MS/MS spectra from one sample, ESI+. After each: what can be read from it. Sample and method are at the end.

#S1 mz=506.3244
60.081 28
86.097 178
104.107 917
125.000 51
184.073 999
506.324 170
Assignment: Fragments are those of a lysophosphatidylcholine. Mass fits LPC 17:2, C25H48NO7P, as [M+H]+. It comes off at 348 s.
Peaks: 86.097 C5H12N+; 104.107 C5H14NO+; 125.000 C2H6O4P+; 184.073 C5H15NO4P+; 506.324 C25H49NO7P+ precursor

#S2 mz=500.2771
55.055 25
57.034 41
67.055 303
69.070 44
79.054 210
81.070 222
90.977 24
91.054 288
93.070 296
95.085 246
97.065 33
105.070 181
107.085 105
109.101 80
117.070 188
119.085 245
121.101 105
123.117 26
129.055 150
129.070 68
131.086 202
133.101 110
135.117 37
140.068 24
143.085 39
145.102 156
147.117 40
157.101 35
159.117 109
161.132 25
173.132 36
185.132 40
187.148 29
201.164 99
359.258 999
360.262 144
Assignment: lysophosphatidylethanolamine; LPE 20:5; C25H42NO7P; [M+H]+. It comes off at 340 s.
Peaks: 57.034 C3H5O+; 67.055 C5H7+; 69.070 C5H9+; 79.054 C6H7+; 81.070 C6H9+; 91.054 C7H7+; 93.070 C7H9+; 95.085 C7H11+; 105.070 C8H9+; 107.085 C8H11+; 109.101 C8H13+; 117.070 C9H9+; 119.085 C9H11+; 121.101 C9H13+; 129.055 C6H9O3+; 129.070 C10H9+; 131.086 C10H11+; 133.101 C10H13+; 145.102 C11H13+; 159.117 C12H15+; 201.164 C15H21+; 359.258 C23H35O3+

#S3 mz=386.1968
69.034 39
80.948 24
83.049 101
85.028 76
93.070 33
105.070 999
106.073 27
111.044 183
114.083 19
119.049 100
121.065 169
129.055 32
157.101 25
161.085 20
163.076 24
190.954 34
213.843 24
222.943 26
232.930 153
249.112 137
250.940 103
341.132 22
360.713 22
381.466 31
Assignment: Ion C22H28NO5+, likely [M+NH4]+ of C22H24O5; structure open. Estimated probability 0.96. It comes off at 343 s.
Peaks: 83.049 C5H7O+; 85.028 C4H5O2+; 105.070 C8H9+; 111.044 C6H7O2+; 119.049 C8H7O+; 121.065 C8H9O+; 249.112 C14H17O4+

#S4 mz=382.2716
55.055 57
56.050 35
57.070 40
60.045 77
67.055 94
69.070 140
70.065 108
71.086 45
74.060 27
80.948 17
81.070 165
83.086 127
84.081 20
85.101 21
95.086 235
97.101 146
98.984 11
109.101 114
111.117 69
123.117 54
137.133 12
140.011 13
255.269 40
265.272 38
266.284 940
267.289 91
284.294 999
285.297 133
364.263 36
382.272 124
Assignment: Level 3: C18H40NO5P | [M+H]+ | SPBP 18:0;O2 or isomer. (sphingoid base phosphate). It comes off at 344 s.
Peaks: 60.045 C2H6NO+; 81.070 C6H9+; 95.086 C7H11+; 111.117 C8H15+; 255.269 C17H35O+; 284.294 C18H38NO+; 382.272 C18H41NO5P+ precursor

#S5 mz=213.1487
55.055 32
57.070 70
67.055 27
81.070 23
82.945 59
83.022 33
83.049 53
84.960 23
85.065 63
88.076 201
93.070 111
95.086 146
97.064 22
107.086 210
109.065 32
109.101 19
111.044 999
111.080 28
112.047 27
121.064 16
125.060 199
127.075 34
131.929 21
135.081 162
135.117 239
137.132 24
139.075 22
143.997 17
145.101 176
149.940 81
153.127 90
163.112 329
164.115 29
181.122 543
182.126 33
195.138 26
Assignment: The ion is C12H21O3+. May be an in-source fragment. Estimated probability 1.00. It comes off at 340 s.
Peaks: 57.070 C4H9+; 83.049 C5H7O+; 85.065 C5H9O+; 93.070 C7H9+; 95.086 C7H11+; 107.086 C8H11+; 111.044 C6H7O2+; 125.060 C7H9O2+; 135.081 C9H11O+; 135.117 C10H15+; 145.101 C11H13+; 153.127 C10H17O+; 163.112 C11H15O+; 181.122 C11H17O2+

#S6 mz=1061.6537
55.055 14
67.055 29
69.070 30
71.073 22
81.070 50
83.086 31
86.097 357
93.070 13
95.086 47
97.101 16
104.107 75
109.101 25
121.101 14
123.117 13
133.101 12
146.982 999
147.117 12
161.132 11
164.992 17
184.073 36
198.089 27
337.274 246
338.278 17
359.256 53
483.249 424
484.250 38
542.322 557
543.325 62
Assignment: The ion is C52H100N2NaO14P2+. Likely class: Glycerophospholipids. Estimated probability 0.90. It comes off at 358 s.
Peaks: 81.070 C6H9+; 86.097 C5H12N+; 95.086 C7H11+; 104.107 C5H14NO+; 146.982 C2H5NaO4P+; 359.256 C21H36NaO3+

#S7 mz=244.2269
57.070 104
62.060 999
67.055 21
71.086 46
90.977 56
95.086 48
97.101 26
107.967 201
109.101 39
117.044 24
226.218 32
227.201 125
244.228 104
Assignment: [M+H]+, C14H29NO2, C(CCCCCC)CCCCC(=O)NCCO, N-lauroylethanolamine [level 2] Branching and double-bond position are not determined by this spectrum. Class: Organic nitrogen compounds / Organonitrogen compounds. It comes off at 342 s.
Peaks: 57.070 C4H9+; 62.060 C2H8NO+; 71.086 C5H11+; 95.086 C7H11+; 109.101 C8H13+; 226.218 C14H28NO+; 227.201 C14H27O2+; 244.228 C14H30NO2+ precursor

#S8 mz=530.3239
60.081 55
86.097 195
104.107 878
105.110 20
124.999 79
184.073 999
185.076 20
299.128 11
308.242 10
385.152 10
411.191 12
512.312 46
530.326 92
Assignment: [M+H]+ of LPC 19:4, C27H48NO7P (rule-based lipid annotation). It comes off at 348 s.
Peaks: 60.081 C3H10N+; 86.097 C5H12N+; 104.107 C5H14NO+; 124.999 C2H6O4P+; 184.073 C5H15NO4P+; 512.312 C27H47NO6P+; 530.326 C27H49NO7P+ precursor

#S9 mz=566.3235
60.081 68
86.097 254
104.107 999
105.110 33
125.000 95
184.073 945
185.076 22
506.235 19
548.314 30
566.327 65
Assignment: The ion is C28H50NNaO7P+. Likely class: Glycerophospholipids. Estimated probability 0.98. It comes off at 351 s.
Peaks: 60.081 C3H10N+; 86.097 C5H12N+; 104.107 C5H14NO+; 566.327 C28H50NNaO7P+ precursor

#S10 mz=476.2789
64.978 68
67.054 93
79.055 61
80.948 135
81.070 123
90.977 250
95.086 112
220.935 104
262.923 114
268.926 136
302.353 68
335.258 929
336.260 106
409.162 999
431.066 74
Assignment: [M+H]+ of LPE 18:3, C23H42NO7P (rule-based lipid annotation). It comes off at 338 s.
Peaks: 67.054 C5H7+; 79.055 C6H7+; 81.070 C6H9+; 95.086 C7H11+; 335.258 C21H35O3+

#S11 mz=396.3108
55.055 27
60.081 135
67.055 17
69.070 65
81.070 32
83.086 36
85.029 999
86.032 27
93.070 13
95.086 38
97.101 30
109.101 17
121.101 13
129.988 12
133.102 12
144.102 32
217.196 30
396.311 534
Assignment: The ion is C23H42NO4+. Likely class: Fatty Acyls. Estimated probability 1.00. It comes off at 353 s.
Peaks: 60.081 C3H10N+; 69.070 C5H9+; 85.029 C4H5O2+; 396.311 C23H42NO4+ precursor

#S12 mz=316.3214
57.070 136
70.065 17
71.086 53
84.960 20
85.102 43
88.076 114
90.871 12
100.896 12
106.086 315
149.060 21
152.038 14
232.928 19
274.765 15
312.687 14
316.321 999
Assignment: The ion is C19H42NO2+. Estimated probability 1.00. It comes off at 343 s.
Peaks: 57.070 C4H9+; 71.086 C5H11+; 85.102 C6H13+; 316.321 C19H42NO2+ precursor
